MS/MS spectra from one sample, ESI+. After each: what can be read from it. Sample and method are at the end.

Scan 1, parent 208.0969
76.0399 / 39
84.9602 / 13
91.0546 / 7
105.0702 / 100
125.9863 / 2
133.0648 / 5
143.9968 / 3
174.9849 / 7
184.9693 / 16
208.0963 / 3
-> Neutral formula C11H13NO3 ([M+H]+); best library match Phenylpropionylglycine, SMILES O=C(O)CNC(=O)CCc1ccccc1. Stereochemistry is not determined. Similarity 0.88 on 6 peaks. tR 3.4 min.
Annotated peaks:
- 76.0399 = C2H6NO2+
- 91.0546 = C7H7+ benzyl/tropylium
- 105.0702 = C8H9+
- 133.0648 = C9H9O+
- 208.0963 = C11H14NO3+ (precursor)

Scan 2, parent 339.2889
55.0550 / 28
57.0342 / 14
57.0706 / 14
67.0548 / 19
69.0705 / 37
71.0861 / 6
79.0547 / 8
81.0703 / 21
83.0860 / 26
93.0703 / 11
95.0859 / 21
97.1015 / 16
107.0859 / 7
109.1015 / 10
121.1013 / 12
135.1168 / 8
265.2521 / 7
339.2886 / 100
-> The ion is C21H39O3+. Likely class: Glycerolipids. May be an in-source fragment. (p = 1.00). tR 8.1 min.
Annotated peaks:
- 55.0550 = C4H7+
- 57.0342 = C3H5O+
- 57.0706 = C4H9+
- 67.0548 = C5H7+
- 69.0705 = C5H9+
- 71.0861 = C5H11+
- 79.0547 = C6H7+
- 81.0703 = C6H9+
- 83.0860 = C6H11+
- 93.0703 = C7H9+
- 95.0859 = C7H11+
- 97.1015 = C7H13+
- 107.0859 = C8H11+
- 109.1015 = C8H13+
- 121.1013 = C9H13+
- 135.1168 = C10H15+
- 265.2521 = C18H33O+
- 339.2886 = C21H39O3+ (precursor)

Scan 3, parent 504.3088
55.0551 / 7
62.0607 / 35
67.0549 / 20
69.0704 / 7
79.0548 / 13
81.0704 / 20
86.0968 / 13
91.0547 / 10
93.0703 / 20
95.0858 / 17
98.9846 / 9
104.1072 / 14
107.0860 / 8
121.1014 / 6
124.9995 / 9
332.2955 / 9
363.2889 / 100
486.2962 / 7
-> The ion is C25H47NO7P+. Likely class: Glycerophospholipids. (p = 1.00). tR 6.6 min.
Annotated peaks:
- 55.0551 = C4H7+
- 62.0607 = C2H8NO+
- 67.0549 = C5H7+
- 69.0704 = C5H9+
- 79.0548 = C6H7+
- 81.0704 = C6H9+
- 86.0968 = C5H12N+
- 91.0547 = C7H7+
- 93.0703 = C7H9+
- 95.0858 = C7H11+
- 98.9846 = H4O4P+
- 104.1072 = C5H14NO+
- 107.0860 = C8H11+
- 121.1014 = C9H13+
- 124.9995 = C2H6O4P+
- 332.2955 = C22H38NO+
- 363.2889 = C23H39O3+

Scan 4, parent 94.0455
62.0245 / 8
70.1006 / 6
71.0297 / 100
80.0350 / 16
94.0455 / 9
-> No confident match or formula. tR 6.6 min.

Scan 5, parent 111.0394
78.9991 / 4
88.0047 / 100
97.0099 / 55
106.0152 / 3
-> No confident match or formula. tR 4.5 min.

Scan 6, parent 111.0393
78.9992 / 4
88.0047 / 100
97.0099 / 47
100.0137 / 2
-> Unassigned. tR 8.4 min.

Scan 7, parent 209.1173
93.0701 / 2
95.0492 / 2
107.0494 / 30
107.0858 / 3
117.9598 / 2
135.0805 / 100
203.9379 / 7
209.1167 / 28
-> The ion is C12H17O3+. (p = 0.99). tR 4.5 min.
Annotated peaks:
- 107.0494 = C7H7O+
- 135.0805 = C9H11O+
- 209.1167 = C12H17O3+ (precursor)

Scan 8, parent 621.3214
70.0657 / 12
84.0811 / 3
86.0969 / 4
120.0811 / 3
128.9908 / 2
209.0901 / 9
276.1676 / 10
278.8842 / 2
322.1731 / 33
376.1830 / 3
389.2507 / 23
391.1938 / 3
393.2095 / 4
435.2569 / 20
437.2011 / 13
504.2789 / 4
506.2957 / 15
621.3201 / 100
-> Ion C27H46N6NaO9+, likely [M+Na]+ of C27H46N6O9; structure open. Likely class: Polypeptides. (p = 0.93). tR 3.5 min.
Annotated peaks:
- 70.0657 = C4H8N+
- 84.0811 = C5H10N+
- 86.0969 = C5H12N+
- 120.0811 = C8H10N+
- 209.0901 = C8H14N2NaO3+
- 276.1676 = C10H22N5O4+
- 504.2789 = C23H39N5NaO6+
- 506.2957 = C23H41N5NaO6+
- 621.3201 = C27H46N6NaO9+ (precursor)

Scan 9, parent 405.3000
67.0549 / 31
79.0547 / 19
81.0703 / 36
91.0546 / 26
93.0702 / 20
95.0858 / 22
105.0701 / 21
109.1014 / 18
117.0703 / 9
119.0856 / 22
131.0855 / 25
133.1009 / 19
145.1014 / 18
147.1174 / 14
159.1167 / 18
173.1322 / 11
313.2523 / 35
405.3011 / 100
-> The ion is best explained as C25H41O4+. tR 7.9 min.
Annotated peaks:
- 67.0549 = C5H7+
- 79.0547 = C6H7+
- 81.0703 = C6H9+
- 91.0546 = C7H7+
- 93.0702 = C7H9+
- 95.0858 = C7H11+
- 105.0701 = C8H9+
- 109.1014 = C8H13+
- 117.0703 = C9H9+
- 119.0856 = C9H11+
- 131.0855 = C10H11+
- 133.1009 = C10H13+
- 145.1014 = C11H13+
- 147.1174 = C11H15+
- 159.1167 = C12H15+
- 173.1322 = C13H17+
- 313.2523 = C22H33O+
- 405.3011 = C25H41O4+ (precursor)

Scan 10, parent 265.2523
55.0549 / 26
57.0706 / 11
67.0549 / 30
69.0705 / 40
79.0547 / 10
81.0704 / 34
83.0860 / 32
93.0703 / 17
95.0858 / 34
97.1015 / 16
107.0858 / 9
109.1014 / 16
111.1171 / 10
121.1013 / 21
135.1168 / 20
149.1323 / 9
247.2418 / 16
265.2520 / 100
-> The ion is C18H33O+. Likely class: Fatty Acyls. (p = 1.00). tR 8.1 min.
Annotated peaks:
- 55.0549 = C4H7+
- 57.0706 = C4H9+
- 67.0549 = C5H7+
- 69.0705 = C5H9+
- 79.0547 = C6H7+
- 81.0704 = C6H9+
- 83.0860 = C6H11+
- 93.0703 = C7H9+
- 95.0858 = C7H11+
- 97.1015 = C7H13+
- 107.0858 = C8H11+
- 109.1014 = C8H13+
- 111.1171 = C8H15+
- 121.1013 = C9H13+
- 135.1168 = C10H15+
- 149.1323 = C11H17+
- 247.2418 = C18H31+
- 265.2520 = C18H33O+ (precursor)

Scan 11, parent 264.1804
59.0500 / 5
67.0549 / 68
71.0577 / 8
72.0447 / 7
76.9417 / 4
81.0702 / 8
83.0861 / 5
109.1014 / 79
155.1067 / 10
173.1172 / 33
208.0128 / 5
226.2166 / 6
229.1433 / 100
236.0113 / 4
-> The ion is C12H26NO5+. Likely class: Glycerolipids. (p = 1.00). tR 3.9 min.
Annotated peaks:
- 59.0500 = C3H7O+
- 67.0549 = C5H7+
- 81.0702 = C6H9+
- 83.0861 = C6H11+
- 109.1014 = C8H13+
- 155.1067 = C9H15O2+
- 173.1172 = C9H17O3+
- 229.1433 = C12H21O4+

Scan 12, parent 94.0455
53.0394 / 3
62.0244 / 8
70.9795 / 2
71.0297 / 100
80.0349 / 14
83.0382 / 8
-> No annotation. tR 7.9 min.

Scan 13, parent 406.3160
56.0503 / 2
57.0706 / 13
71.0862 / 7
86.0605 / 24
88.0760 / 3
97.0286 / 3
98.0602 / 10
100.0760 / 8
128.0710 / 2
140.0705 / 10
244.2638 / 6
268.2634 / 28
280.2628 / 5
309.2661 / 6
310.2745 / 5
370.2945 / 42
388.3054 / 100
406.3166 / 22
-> Ion C21H44NO6+, likely [M+H]+ of C21H43NO6; structure open. (p = 0.98). tR 5.1 min.
Annotated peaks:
- 57.0706 = C4H9+
- 71.0862 = C5H11+
- 86.0605 = C4H8NO+
- 98.0602 = C5H8NO+
- 100.0760 = C5H10NO+
- 140.0705 = C7H10NO2+
- 244.2638 = C15H34NO+
- 268.2634 = C17H34NO+
- 310.2745 = C19H36NO2+
- 370.2945 = C21H40NO4+
- 388.3054 = C21H42NO5+
- 406.3166 = C21H44NO6+ (precursor)

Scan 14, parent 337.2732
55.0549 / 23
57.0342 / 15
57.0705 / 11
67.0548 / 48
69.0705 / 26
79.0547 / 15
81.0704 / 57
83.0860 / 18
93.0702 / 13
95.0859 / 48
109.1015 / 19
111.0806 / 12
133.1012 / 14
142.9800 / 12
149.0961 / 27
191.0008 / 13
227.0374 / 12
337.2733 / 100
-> The ion is C21H37O3+. (p = 1.00). tR 7.8 min.
Annotated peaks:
- 55.0549 = C4H7+
- 57.0342 = C3H5O+
- 57.0705 = C4H9+
- 67.0548 = C5H7+
- 69.0705 = C5H9+
- 79.0547 = C6H7+
- 81.0704 = C6H9+
- 83.0860 = C6H11+
- 93.0702 = C7H9+
- 95.0859 = C7H11+
- 109.1015 = C8H13+
- 111.0806 = C7H11O+
- 133.1012 = C10H13+
- 149.0961 = C10H13O+
- 337.2733 = C21H37O3+ (precursor)

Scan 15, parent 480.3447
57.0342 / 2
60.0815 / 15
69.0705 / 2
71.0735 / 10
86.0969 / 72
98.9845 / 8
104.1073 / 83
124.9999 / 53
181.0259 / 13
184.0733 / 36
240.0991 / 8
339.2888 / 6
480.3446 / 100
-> The ion is C24H51NO6P+. (p = 1.00). tR 6.8 min.
Annotated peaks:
- 60.0815 = C3H10N+
- 86.0969 = C5H12N+
- 98.9845 = H4O4P+
- 104.1073 = C5H14NO+
- 124.9999 = C2H6O4P+
- 181.0259 = C5H10O5P+
- 184.0733 = C5H15NO4P+
- 240.0991 = C8H19NO5P+
- 339.2888 = C21H39O3+
- 480.3446 = C24H51NO6P+ (precursor)

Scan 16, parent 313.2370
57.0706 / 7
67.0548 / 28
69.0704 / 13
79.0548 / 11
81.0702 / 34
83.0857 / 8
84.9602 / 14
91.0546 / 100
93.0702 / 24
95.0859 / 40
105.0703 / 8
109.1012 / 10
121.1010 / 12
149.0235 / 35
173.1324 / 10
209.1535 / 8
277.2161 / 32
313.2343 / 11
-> The ion is C18H33O4+. (p = 1.00). tR 5.8 min.
Annotated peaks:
- 57.0706 = C4H9+
- 67.0548 = C5H7+
- 69.0704 = C5H9+
- 79.0548 = C6H7+
- 81.0702 = C6H9+
- 83.0857 = C6H11+
- 91.0546 = C7H7+
- 93.0702 = C7H9+
- 95.0859 = C7H11+
- 105.0703 = C8H9+
- 109.1012 = C8H13+
- 121.1010 = C9H13+
- 209.1535 = C13H21O2+
- 277.2161 = C18H29O2+

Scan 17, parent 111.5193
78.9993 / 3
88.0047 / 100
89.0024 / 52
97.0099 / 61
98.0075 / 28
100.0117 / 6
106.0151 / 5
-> No confident match or formula. tR 9.0 min.

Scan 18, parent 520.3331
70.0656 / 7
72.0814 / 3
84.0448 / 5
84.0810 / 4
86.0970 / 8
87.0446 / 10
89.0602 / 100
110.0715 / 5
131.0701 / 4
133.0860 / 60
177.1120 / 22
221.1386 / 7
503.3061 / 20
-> The ion is C22H50NO12+. Likely class: Organooxygen compounds. (p = 0.98). tR 3.4 min.
Annotated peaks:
- 87.0446 = C4H7O2+
- 89.0602 = C4H9O2+
- 133.0860 = C6H13O3+
- 177.1120 = C8H17O4+
- 221.1386 = C10H21O5+
- 503.3061 = C22H47O12+

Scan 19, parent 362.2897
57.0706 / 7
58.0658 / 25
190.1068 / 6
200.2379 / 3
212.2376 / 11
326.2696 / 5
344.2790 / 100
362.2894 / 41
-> Ion C19H40NO5+, likely [M+H]+ of C19H39NO5; structure open. (p = 0.95). tR 5.1 min.
Structure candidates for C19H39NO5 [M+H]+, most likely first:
- CCCCCCCCCCCCN(C)CC1(O)OCC(O)C(O)C1O (in silico) 0.04
- CCCCCCCCCCCCCNC(C=O)C(O)C(O)C(O)CO 0.04
- CCCCCCCCCCCCN(C)C1C(O)OC(CO)C(O)C1O (in silico) 0.03
- other 0.89
Annotated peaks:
- 57.0706 = C4H9+
- 58.0658 = C3H8N+
- 212.2376 = C14H30N+
- 326.2696 = C19H36NO3+
- 344.2790 = C19H38NO4+
- 362.2894 = C19H40NO5+ (precursor)

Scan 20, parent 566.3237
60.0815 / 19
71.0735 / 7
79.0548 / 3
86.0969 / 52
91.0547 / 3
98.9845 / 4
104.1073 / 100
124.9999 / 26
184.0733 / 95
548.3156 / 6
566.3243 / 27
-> The ion is C28H50NNaO7P+. Likely class: Glycerophospholipids. (p = 0.98). tR 6.2 min.
Annotated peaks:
- 60.0815 = C3H10N+
- 86.0969 = C5H12N+
- 104.1073 = C5H14NO+
- 566.3243 = C28H50NNaO7P+ (precursor)

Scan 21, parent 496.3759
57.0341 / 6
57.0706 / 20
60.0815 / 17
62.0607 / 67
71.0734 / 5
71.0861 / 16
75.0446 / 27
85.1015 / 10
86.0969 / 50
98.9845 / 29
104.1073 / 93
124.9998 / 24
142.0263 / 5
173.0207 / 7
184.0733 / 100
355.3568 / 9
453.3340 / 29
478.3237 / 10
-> The ion is C25H55NO6P+. Likely class: Glycerophospholipids. (p = 1.00). tR 7.8 min.
Annotated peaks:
- 57.0341 = C3H5O+
- 57.0706 = C4H9+
- 60.0815 = C3H10N+
- 62.0607 = C2H8NO+
- 71.0861 = C5H11+
- 75.0446 = C3H7O2+
- 85.1015 = C6H13+
- 86.0969 = C5H12N+
- 98.9845 = H4O4P+
- 104.1073 = C5H14NO+
- 124.9998 = C2H6O4P+
- 142.0263 = C2H9NO4P+
- 173.0207 = C3H10O6P+
- 184.0733 = C5H15NO4P+
- 355.3568 = C23H47O2+
- 453.3340 = C23H50O6P+

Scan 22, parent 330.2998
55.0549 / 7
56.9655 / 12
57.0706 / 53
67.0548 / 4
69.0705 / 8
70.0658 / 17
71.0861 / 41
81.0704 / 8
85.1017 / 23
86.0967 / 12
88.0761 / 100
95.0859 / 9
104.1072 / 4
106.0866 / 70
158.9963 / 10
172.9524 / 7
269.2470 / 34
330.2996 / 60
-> The ion is C19H40NO3+. Likely class: Fatty Acyls. (p = 1.00). tR 6.9 min.
Annotated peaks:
- 55.0549 = C4H7+
- 57.0706 = C4H9+
- 69.0705 = C5H9+
- 70.0658 = C4H8N+
- 71.0861 = C5H11+
- 81.0704 = C6H9+
- 85.1017 = C6H13+
- 86.0967 = C5H12N+
- 88.0761 = C4H10NO+
- 95.0859 = C7H11+
- 106.0866 = C4H12NO2+
- 269.2470 = C17H33O2+
- 330.2996 = C19H40NO3+ (precursor)

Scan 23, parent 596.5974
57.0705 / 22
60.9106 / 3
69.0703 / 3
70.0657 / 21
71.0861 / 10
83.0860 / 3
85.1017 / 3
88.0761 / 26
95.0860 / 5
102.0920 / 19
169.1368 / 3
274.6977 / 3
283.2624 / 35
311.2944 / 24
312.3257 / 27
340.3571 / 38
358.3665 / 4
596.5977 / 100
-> The ion is C38H78NO3+. (p = 0.99). tR 9.6 min.
Annotated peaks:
- 57.0705 = C4H9+
- 69.0703 = C5H9+
- 71.0861 = C5H11+
- 83.0860 = C6H11+
- 85.1017 = C6H13+
- 95.0860 = C7H11+
- 311.2944 = C20H39O2+
- 312.3257 = C20H42NO+
- 340.3571 = C22H46NO+
- 596.5977 = C38H78NO3+ (precursor)

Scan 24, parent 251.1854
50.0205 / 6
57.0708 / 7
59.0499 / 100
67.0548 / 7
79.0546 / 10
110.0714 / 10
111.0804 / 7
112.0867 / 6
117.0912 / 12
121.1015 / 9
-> Ion C12H27O5+, likely [M+H]+ of C12H26O5; structure open. Likely class: Organooxygen compounds. (p = 0.92). tR 10.7 min.
Structure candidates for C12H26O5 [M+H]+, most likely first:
- Tetrapropylene glycol, CC(O)COC(C)COC(C)COC(C)CO 0.54
- CC(O)COCC(C)OC(C)COCC(C)O 0.07
- 1-[2-[2-(2-hydroxypropoxy)propoxy]propoxy]propan-2-ol, CC(O)COCC(C)OCC(C)OCC(C)O 0.06
- 3-[3-[3-(3-hydroxypropoxy)propoxy]propoxy]propan-1-ol, OCCCOCCCOCCCOCCCO 0.04
- other 0.29
Annotated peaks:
- 57.0708 = C4H9+
- 59.0499 = C3H7O+
- 67.0548 = C5H7+
- 79.0546 = C6H7+
- 111.0804 = C7H11O+
- 117.0912 = C6H13O2+
- 121.1015 = C9H13+

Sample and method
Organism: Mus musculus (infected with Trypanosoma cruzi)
Mass spectrometer: Q Exactive
Treatment: untreated
Material: blood plasma
Health: chronic Chagas disease
Extract: methanol (100%)
Method: polar C18, positive mode, Q Exactive
Latitude and longitude as deposited: 35.19 N, 97.44 W
Study: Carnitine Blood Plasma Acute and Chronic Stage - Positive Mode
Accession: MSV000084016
